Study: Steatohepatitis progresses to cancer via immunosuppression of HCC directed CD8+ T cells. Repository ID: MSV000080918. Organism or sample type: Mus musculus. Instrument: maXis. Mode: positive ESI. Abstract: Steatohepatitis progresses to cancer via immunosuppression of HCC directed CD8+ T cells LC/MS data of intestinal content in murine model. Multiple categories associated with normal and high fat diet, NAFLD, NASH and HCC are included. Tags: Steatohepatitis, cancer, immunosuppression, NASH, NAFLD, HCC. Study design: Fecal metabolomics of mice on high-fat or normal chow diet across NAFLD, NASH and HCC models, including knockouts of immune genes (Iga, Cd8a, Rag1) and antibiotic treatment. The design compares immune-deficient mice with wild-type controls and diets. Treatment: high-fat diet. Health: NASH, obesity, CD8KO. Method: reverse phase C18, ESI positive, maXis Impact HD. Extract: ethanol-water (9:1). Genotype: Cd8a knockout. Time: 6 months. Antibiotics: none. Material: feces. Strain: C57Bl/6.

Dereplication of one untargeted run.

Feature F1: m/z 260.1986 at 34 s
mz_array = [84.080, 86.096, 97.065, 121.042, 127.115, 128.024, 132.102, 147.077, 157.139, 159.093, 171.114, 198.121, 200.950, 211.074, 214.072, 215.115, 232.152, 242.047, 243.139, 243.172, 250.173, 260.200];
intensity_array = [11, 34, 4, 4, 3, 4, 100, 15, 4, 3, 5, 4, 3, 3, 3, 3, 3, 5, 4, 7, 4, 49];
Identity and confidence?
Ion C12H26N3O3+, likely [M+H]+ of C12H25N3O3; structure open. (p = 0.92).
Peak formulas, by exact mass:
- 84.080 C5H10N+
- 86.096 C5H12N+
- 132.102 C6H14NO2+
- 147.077 C5H11N2O3+
- 171.114 C8H15N2O2+ (loss of C4H11NO)
- 243.172 C12H23N2O3+ (loss of NH3)
- 260.200 precursor

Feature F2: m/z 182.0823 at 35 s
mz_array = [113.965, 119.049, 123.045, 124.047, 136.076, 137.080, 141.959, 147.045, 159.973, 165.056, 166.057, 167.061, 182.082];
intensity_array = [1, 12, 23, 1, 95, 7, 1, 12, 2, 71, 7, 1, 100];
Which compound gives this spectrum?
[M+H]+, C9H11NO3, NC(Cc1ccc(O)cc1)C(=O)O, Tyrosine [level 2] A positional isomer or stereoisomer could give the same spectrum.
Peak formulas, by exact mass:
- 119.049 C8H7O+ (loss of CH5NO2)
- 123.045 C7H7O2+ (loss of C2H5NO)
- 136.076 C8H10NO+ (loss of CH2O2)
- 147.045 C9H7O2+ (loss of H2O + NH3)
- 165.056 C9H9O3+ (loss of NH3)
- 182.082 precursor

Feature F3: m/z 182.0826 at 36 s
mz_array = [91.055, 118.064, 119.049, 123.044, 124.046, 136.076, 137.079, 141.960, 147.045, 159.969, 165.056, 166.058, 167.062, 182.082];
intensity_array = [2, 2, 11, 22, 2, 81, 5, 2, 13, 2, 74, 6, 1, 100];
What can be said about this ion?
[M+H]+ of Tyrosine (C9H11NO3); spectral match. NC(Cc1ccc(O)cc1)C(=O)O. Belongs to Carboxylic acids and derivatives.
Peak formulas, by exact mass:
- 119.049 C8H7O+ (loss of CH5NO2)
- 123.044 C7H7O2+ (loss of C2H5NO)
- 136.076 C8H10NO+ (loss of CH2O2)
- 147.045 C9H7O2+ (loss of H2O + NH3)
- 165.056 C9H9O3+ (loss of NH3)
- 182.082 precursor

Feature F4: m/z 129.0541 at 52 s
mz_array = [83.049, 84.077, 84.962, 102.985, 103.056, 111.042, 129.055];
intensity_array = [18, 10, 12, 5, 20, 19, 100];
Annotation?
Not annotated.

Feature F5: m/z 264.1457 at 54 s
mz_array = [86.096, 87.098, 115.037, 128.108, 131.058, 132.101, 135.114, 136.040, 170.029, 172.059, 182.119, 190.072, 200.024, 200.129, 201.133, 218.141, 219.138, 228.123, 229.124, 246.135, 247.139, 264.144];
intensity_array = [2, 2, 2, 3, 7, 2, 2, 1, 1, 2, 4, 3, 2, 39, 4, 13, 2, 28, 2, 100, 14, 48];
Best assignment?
Ion C11H22NO6+, likely [M+H]+ of C11H21NO6; structure open. Class: Carboxylic acids and derivatives. (p = 0.99).
Peak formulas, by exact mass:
- 182.119 C10H16NO2+ (loss of CH6O4)
- 200.129 C10H18NO3+ (loss of CH2O2 + H2O)
- 218.141 C10H20NO4+ (loss of CH2O2)
- 228.123 C11H18NO4+ (loss of 2 H2O)
- 246.135 C11H20NO5+ (loss of H2O)
- 264.144 precursor
Chance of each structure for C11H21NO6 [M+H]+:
- 19% CC(C)CC(NCC(=O)C(O)C(O)CO)C(=O)O
- 11% CC(C)CC(NCC1(O)OCC(O)C1O)C(=O)O (in silico)
- 4% CCC(C)C(NCC(=O)C(O)C(O)CO)C(=O)O
- 66% something else

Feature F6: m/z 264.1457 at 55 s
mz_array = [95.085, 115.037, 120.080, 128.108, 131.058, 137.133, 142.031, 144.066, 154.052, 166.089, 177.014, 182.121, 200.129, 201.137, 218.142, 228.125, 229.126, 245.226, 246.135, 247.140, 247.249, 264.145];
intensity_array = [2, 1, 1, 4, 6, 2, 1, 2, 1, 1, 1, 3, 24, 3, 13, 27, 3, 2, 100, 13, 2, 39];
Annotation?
Ion C11H22NO6+, likely [M+H]+ of C11H21NO6; structure open. (p = 0.98).
Peak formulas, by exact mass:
- 128.108 C7H14NO+
- 200.129 C10H18NO3+ (loss of CH2O2 + H2O)
- 228.125 C11H18NO4+ (loss of 2 H2O)
- 246.135 C11H20NO5+ (loss of H2O)
- 264.145 precursor
Chance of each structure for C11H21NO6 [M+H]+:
- 19% CC(C)CC(NCC(=O)C(O)C(O)CO)C(=O)O
- 11% CC(C)CC(NCC1(O)OCC(O)C1O)C(=O)O (in silico)
- 4% CCC(C)C(NCC(=O)C(O)C(O)CO)C(=O)O
- 66% something else

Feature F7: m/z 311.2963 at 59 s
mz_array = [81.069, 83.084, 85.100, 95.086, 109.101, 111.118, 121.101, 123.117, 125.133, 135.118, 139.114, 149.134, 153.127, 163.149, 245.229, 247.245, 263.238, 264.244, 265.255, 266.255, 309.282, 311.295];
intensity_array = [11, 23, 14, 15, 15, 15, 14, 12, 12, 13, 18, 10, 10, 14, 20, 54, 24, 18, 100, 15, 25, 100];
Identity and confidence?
Lipid FA 18:1 ethyl ester (C20H38O2, [M+H]+); chains and positions are not fixed. (p = 0.91).
Peak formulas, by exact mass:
- 85.100 C6H13+
- 95.086 C7H11+
- 109.101 C8H13+
- 111.118 C8H15+
- 121.101 C9H13+
- 123.117 C9H15+
- 125.133 C9H17+
- 135.118 C10H15+
- 149.134 C11H17+
- 153.127 C10H17O+
- 163.149 C12H19+
- 263.238 C18H31O+ (loss of C2H8O)
- 265.255 C18H33O+ (loss of C2H6O)
- 311.295 precursor

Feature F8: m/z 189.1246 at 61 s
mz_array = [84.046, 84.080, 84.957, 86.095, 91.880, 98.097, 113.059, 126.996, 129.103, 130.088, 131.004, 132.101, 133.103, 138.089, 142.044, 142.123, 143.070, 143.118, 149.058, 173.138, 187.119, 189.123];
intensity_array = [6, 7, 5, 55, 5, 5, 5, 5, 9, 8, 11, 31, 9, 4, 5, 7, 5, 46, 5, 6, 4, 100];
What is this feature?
Ion C8H17N2O3+, likely [M+H]+ of C8H16N2O3; structure open. (p = 0.95).
Peak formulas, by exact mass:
- 84.080 C5H10N+
- 86.095 C5H12N+
- 98.097 C6H12N+ (loss of C2H5NO3)
- 113.059 C6H9O2+ (loss of C2H8N2O)
- 129.103 C6H13N2O+ (loss of C2H4O2)
- 132.101 C6H14NO2+ (loss of C2H3NO)
- 143.070 C7H11O3+ (loss of CH6N2)
- 143.118 C7H15N2O+ (loss of CH2O2)
- 189.123 precursor
Chance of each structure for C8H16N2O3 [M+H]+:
- 8% Gly-Ile, CCC(C)C(NC(=O)CN)C(=O)O
- 6% Gly-Leu, CC(C)CC(NC(=O)CN)C(=O)O
- 86% something else

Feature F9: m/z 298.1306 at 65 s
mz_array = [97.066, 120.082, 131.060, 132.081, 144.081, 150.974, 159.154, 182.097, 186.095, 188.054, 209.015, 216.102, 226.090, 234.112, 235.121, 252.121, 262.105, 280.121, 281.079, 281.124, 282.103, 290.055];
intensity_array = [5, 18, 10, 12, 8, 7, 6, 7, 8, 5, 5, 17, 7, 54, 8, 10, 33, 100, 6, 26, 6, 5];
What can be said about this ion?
Ion C14H20NO6+, likely [M+H]+ of C14H19NO6; structure open. Class: Carboxylic acids and derivatives. (p = 0.90).
Peak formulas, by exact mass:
- 97.066 C6H9O+
- 120.082 C8H10N+
- 132.081 C9H10N+
- 144.081 C10H10N+
- 182.097 C13H12N+
- 216.102 C13H14NO2+ (loss of CH6O4)
- 234.112 C13H16NO3+ (loss of CH2O2 + H2O)
- 280.121 C14H18NO5+ (loss of H2O)
Chance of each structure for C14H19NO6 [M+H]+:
- 24% O=C(O)C(Cc1ccccc1)NCC1(O)OCC(O)C1O
- 19% O=C(O)C(Cc1ccccc1)NCC(=O)C(O)C(O)CO
- 57% something else

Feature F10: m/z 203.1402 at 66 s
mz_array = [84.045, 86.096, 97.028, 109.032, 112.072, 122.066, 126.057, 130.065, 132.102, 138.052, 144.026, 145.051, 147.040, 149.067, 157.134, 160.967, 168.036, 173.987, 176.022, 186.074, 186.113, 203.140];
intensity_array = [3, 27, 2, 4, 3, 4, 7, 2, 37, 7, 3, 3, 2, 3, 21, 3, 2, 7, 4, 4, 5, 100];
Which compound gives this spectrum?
Ion C9H19N2O3+, likely [M+H]+ of C9H18N2O3; structure open. Class: Carboxylic acids and derivatives. (p = 0.92).
Peak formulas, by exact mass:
- 84.045 C4H6NO+
- 86.096 C5H12N+
- 97.028 C5H5O2+
- 132.102 C6H14NO2+ (loss of C3H5NO)
- 157.134 C8H17N2O+ (loss of CH2O2)
- 186.113 C9H16NO3+ (loss of NH3)
- 203.140 precursor
Chance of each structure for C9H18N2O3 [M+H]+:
- 40% Ala-Ile, CCC(C)C(NC(=O)C(C)N)C(=O)O
- 16% Ala-Leu, CC(C)CC(NC(=O)C(C)N)C(=O)O
- 7% H-Beta-Ala-Leu-OH, CC(C)CC(NC(=O)CCN)C(=O)O
- 37% something else

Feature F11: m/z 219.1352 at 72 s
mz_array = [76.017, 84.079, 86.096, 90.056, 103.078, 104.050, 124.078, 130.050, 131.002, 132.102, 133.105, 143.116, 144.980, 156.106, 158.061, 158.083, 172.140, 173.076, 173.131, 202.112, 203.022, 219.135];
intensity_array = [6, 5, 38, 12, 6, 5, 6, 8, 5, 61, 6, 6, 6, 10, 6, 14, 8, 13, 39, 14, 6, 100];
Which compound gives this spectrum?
Ion C9H19N2O4+, likely [M+H]+ of C9H18N2O4; structure open. Class: Carboxylic acids and derivatives. (p = 0.92).
Peak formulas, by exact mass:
- 86.096 C5H12N+
- 90.056 C3H8NO2+
- 104.050 C7H6N+
- 130.050 C5H8NO3+ (loss of C4H11NO)
- 132.102 C6H14NO2+ (loss of C3H5NO2)
- 158.083 C7H12NO3+ (loss of C2H7NO)
- 219.135 precursor
Chance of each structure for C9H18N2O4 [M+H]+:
- 20% Serylleucine, CC(C)CC(NC(=O)C(N)CO)C(=O)O
- 7% CC(C)CC(NC(=O)C(O)CN)C(=O)O
- 73% something else

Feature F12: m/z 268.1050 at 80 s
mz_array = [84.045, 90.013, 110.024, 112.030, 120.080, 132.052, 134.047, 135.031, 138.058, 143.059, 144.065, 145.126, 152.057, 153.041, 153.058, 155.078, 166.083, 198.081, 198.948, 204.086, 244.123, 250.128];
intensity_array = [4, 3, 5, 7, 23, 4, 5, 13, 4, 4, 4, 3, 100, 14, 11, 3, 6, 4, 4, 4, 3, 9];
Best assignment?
Ion C10H14N5O4+, likely [M+H]+ of C10H13N5O4; structure open. (p = 1.00).
Peak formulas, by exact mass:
- 84.045 C4H6NO+
- 110.024 C5H4NO2+
- 120.080 C8H10N+
- 134.047 C5H4N5+
- 135.031 C5H3N4O+
- 152.057 C5H6N5O+
- 153.041 C5H5N4O2+
Chance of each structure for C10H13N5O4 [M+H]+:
- 24% 2'-Deoxyguanosine, N=c1nc(O)c2ncn(C3CC(O)C(CO)O3)c2[nH]1
- 11% Nc1nc(=O)c2ncn(C3OC(CO)CC3O)c2[nH]1
- 3% Oxetanocin G, N=c1nc(O)c2ncn(C3OC(CO)C3CO)c2[nH]1
- 3% 2-amino-9-(4,5-dihydroxyoxan-2-yl)-1H-purin-6-one, Nc1nc2c(ncn2C2CC(O)C(O)CO2)c(=O)[nH]1
- 59% something else
